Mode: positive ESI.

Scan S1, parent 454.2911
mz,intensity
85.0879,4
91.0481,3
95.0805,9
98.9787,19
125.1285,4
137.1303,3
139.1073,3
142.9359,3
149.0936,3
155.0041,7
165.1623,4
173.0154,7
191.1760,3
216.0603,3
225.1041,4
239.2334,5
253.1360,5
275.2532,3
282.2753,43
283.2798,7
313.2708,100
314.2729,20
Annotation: LPE 16:0, C21H44NO7P, [M+H]+; lysophosphatidylethanolamine by its class-specific fragments. Elutes at 6.6 min.
Fragment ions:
- m/z 165.1623 C12H21+

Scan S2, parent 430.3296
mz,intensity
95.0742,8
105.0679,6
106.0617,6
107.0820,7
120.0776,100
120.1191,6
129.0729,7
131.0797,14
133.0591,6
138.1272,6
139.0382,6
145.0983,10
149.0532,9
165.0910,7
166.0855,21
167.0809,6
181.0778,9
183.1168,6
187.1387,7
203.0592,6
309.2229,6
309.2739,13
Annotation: The ion is C27H44NO3+. Elutes at 8.9 min.
Fragment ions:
- m/z 183.1168 C14H15+
- m/z 166.0855 C9H12NO2+
- m/z 165.0910 C10H13O2+
- m/z 139.0382 C7H7O3+
- m/z 138.1272 C9H16N+

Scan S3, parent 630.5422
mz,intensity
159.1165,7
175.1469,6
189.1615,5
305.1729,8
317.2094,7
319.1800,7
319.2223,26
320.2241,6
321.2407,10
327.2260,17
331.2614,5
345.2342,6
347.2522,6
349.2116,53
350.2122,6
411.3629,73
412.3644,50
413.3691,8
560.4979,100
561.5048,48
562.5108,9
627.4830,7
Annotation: The ion is C38H73NNaO4+. Another ion of the same compound would help confirm this. Elutes at 12.4 min.
Fragment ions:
- m/z 560.4979 C34H67NNaO3+ loss of C4H6O
- m/z 319.2223 C18H32NaO3+
- m/z 175.1469 C13H19+
- m/z 159.1165 C12H15+

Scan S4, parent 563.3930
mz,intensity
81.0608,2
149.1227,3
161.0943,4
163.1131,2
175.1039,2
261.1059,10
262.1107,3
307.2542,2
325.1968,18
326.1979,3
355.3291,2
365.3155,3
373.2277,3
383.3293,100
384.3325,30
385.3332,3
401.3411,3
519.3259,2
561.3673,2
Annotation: C33H55O7+; most likely C33H54O7 as [M+H]+. No structure assigned. Elutes at 7.7 min.
Fragment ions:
- m/z 383.3293 C27H43O+

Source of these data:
Source: Homo sapiens
Instrument: maXis
Study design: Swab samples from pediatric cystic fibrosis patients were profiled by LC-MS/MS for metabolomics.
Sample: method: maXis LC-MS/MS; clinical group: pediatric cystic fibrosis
Data set: Pediatric CF samples
Repository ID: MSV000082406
